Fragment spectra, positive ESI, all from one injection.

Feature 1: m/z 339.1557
strong (>30%): 321.1448 [C16H21N2O5+]
medium (5-30%): 100.0394 [C4H6NO2+] 120.0809 [C8H10N+] 130.0863 [C6H12NO2+] 166.0864 [C9H12NO2+] 182.0813 [C9H12NO3+] 184.0970 [C9H14NO3+] 204.1021 [C12H14NO2+] 221.1289 [C12H17N2O2+] 293.1498 [C15H21N2O4+] 322.1483 339.1545 [precursor]
weak (<5%): 107.0493 [C7H7O+] 136.0758 [C8H10NO+] 241.1546 [C12H21N2O3+] 303.1343 [C16H19N2O4+]
Result: Ion C16H23N2O6+, likely [M+H]+ of C16H22N2O6; structure open. (p = 0.83). Retention time: 1.5 min.

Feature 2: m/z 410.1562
strong (>30%): 120.0809 [C8H10N+] 166.0864 [C9H12NO2+] 217.0822 [C8H13N2O5+] 245.0771 [C9H13N2O6+]
medium (5-30%): 102.0550 [C4H8NO2+] 116.0708 [C5H10NO2+] 129.1024 [C6H13N2O+] 130.0500 [C5H8NO3+] 136.0757 [C8H10NO+] 172.0607 [C7H10NO4+] 182.0450 [C8H8NO4+] 199.0716 [C8H11N2O4+] 228.0504 [C9H10NO6+] 231.1133 [C13H15N2O2+] 277.1186 [C14H17N2O4+] 328.1293 [C17H18N3O4+] 410.1556 [precursor]
weak (<5%): 227.0668 [C9H11N2O5+]
Result: Ion C18H24N3O8+, likely [M+H]+ of C18H23N3O8; structure open. (p = 1.00). Retention time: 1.7 min.
Possible structures for C18H23N3O8 [M+H]+ (probability): Asp-Glu-Phe, NC(CC(=O)O)C(=O)NC(CCC(=O)O)C(=O)NC(Cc1ccccc1)C(=O)O, p=0.46; something else, p=0.54

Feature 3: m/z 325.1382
strong (>30%): 132.0809 [C9H10N+] 178.0864 [C10H12NO2+] 261.1236 [C14H17N2O3+] 279.1342 [C14H19N2O4+]
medium (5-30%): 116.0707 [C5H10NO2+] 120.0656 [C4H10NO3+] 120.0809 [C8H10N+] 130.0500 [C5H8NO3+] 166.0613 181.0973 [C9H13N2O2+] 195.0878 213.1236 [C10H17N2O3+] 233.1289 [C13H17N2O2+] 280.1389 307.1274 325.1396 [precursor]
weak (<5%): 209.0923 [C10H13N2O3+] 262.1273
Result: Ion C15H21N2O6+, likely [M+H]+ of C15H20N2O6; structure open. (p = 0.93). Retention time: 1.1 min.
Possible structures for C15H20N2O6 [M+H]+ (probability): CC(O)C(NC(=O)CNC(Cc1ccccc1)C(=O)O)C(=O)O (in silico), p=0.13; something else, p=0.87

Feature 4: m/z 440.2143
strong (>30%): 169.1337 [C9H17N2O+] 259.1444 [C15H19N2O2+] 266.1138 [C12H16N3O4+] 337.1873 [C16H25N4O4+]
medium (5-30%): 116.0707 [C5H10NO2+] 197.1286 [C10H17N2O2+] 213.1235 [C10H17N2O3+] 238.1188 [C11H16N3O3+] 267.1181 272.1608 [C12H22N3O4+] 338.1905
weak (<5%): 183.0763 [C8H11N2O3+] 365.1827 [C17H25N4O5+]
Result: Ion C19H30N5O7+, likely [M+H]+ of C19H29N5O7; structure open. (p = 0.93). Retention time: 1.6 min.
Possible structures for C19H29N5O7 [M+H]+ (probability): CC(C)C(NC(=O)C1CCCN1C(=O)CNC(=O)C1CCC(=O)N1)C(=O)NCC(=O)O (in silico), p=0.22; something else, p=0.78

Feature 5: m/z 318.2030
strong (>30%): 173.1286 [C8H17N2O2+]
medium (5-30%): 158.0966 159.1130 [C7H15N2O2+] 200.1282 201.1234
weak (<5%): 174.1319 187.1079
Result: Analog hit: Leucylvaline | CC(C)CC(N)C(=O)NC(C(=O)O)C(C)C | [M+H]+ | delta +87.0320 | +C3H5NO2. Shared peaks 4, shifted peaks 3. So [M+H]+ of C14H27N3O5. The link is tentative. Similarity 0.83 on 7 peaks. Retention time: 1.9 min.

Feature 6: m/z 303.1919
strong (>30%): 112.0758 [C6H10NO+] 144.1021 [C7H14NO2+] 158.0813 [C7H12NO3+] 244.0276 245.0924 267.1705 [C14H23N2O3+] 285.1811 [C14H25N2O4+] 286.0381 303.1914 [precursor]
medium (5-30%): 140.0708 [C7H10NO2+] 150.1279 [C10H16N+] 166.0865 [C9H12NO2+] 167.1546 [C10H19N2+] 168.1384 [C10H18NO+] 172.0969 [C8H14NO3+] 174.0762 [C7H12NO4+] 184.0970 [C9H14NO3+] 268.0276
Result: Ion C14H27N2O5+, likely [M+H]+ of C14H26N2O5; structure open. (p = 0.80). Retention time: 1.8 min.

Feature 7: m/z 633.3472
strong (>30%): 201.1234 [C9H17N2O3+] 217.1186 [C9H17N2O4+] 265.1187 [C13H17N2O4+] 283.1291 [C13H19N2O5+] 399.2241 417.2347 615.3358 [C27H47N6O10+] 633.3463 [precursor]
medium (5-30%): 100.0393 [C4H6NO2+] 100.0758 [C5H10NO+] 116.0708 [C5H10NO2+] 166.0864 [C9H12NO2+] 183.1129 [C9H15N2O2+] 184.0970 [C9H14NO3+] 199.1079 [C9H15N2O3+] 229.1549 [C11H21N2O3+] 299.1240 [C13H19N2O6+] 418.2363
Result: Ion C27H49N6O11+, likely [M+H]+ of C27H48N6O11; structure open. (p = 0.96). Retention time: 1.8 min.

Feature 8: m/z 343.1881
strong (>30%): 284.1396 [C16H18N3O2+] 343.1879 [precursor]
medium (5-30%): 167.1545 [C10H19N2+] 195.1493 [C11H19N2O+] 211.1079 212.1031 223.1444 [C12H19N2O2+] 283.1553 [C16H19N4O+] 326.1613 [C17H20N5O2+]
weak (<5%): 116.0708 [C5H10NO2+] 130.0652 [C9H8N+] 155.0815 [C7H11N2O2+] 166.0977 [C8H12N3O+] 182.0926 [C8H12N3O2+] 213.0869 247.1290 263.1033 [C14H11N6+] 285.1431
Result: Ion C17H23N6O2+, likely [M+H]+ of C17H22N6O2; structure open. (p = 0.95). Retention time: 1.1 min.

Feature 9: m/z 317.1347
strong (>30%): 199.1079 [C9H15N2O3+] 219.1342 [C9H19N2O4+]
medium (5-30%): 100.0394 [C4H6NO2+] 101.0234 [C4H5O3+] 116.0707 [C5H10NO2+] 154.0865 [C8H12NO2+] 166.0864 [C9H12NO2+] 173.1286 [C8H17N2O2+] 200.1114 201.1235 [C9H17N2O3+] 217.1186 [C9H17N2O4+] 247.1290 [C10H19N2O5+] 281.1135 [C13H17N2O5+] 283.1291 299.1239 [C13H19N2O6+] 301.1396
weak (<5%): 181.0974 [C9H13N2O2+] 203.1142
Result: Tentative composition C13H21N2O7+. (p = 0.82). Retention time: 1.2 min.

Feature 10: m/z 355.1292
strong (>30%): 191.0816 [C10H11N2O2+] 355.1292 [precursor]
medium (5-30%): 144.1020 162.1126
weak (<5%): 116.0707 [C5H10NO2+] 162.0762 [C6H12NO4+] 166.0864 [C9H12NO2+] 192.0849
Result: Level 4: C19H18N2O5 | [M+H]+. Retention time: 1.8 min.

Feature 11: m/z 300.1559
strong (>30%): 201.1234 [C9H17N2O3+] 211.1078 [C10H15N2O3+] 283.1290 [C13H19N2O5+]
medium (5-30%): 100.0393 [C4H6NO2+] 116.0706 [C5H10NO2+] 141.1022 [C7H13N2O+] 154.0863 [C8H12NO2+] 165.1024 [C9H13N2O+] 169.0972 [C8H13N2O2+] 183.1129 [C9H15N2O2+] 212.1115
weak (<5%): 197.1648 [C11H21N2O+] 202.1270 284.1325
Result: Ion C13H22N3O5+, likely [M+H]+ of C13H21N3O5; structure open. (p = 0.82). Retention time: 1.8 min.

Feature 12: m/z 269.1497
strong (>30%): 269.1499 [precursor]
medium (5-30%): 211.1080 [C10H15N2O3+] 251.1393 [C13H19N2O3+]
weak (<5%): 141.1023 [C7H13N2O+] 169.0974 [C8H13N2O2+] 209.1287 [C11H17N2O2+] 210.1324 211.1443 [C11H19N2O2+] 223.1444 [C12H19N2O2+] 226.1550 227.9387 229.1186 [C10H17N2O4+] 252.1437
Result: Composition C13H21N2O4+; not identified further. (p = 0.99). Retention time: 1.3 min.

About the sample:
Source: Chitinophaga sp. YR573
Instrument: Q Exactive
Study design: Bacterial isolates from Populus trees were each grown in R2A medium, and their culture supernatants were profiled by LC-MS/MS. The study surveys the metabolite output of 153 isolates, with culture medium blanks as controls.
Run details: medium: R2A; extract: methanol-water (1:1); strain: Chitinophaga sp. YR573; material: culture supernatant; method: C18 reverse phase, positive mode, Q Exactive
Study: Populus trees 153 microbial isolates
Repository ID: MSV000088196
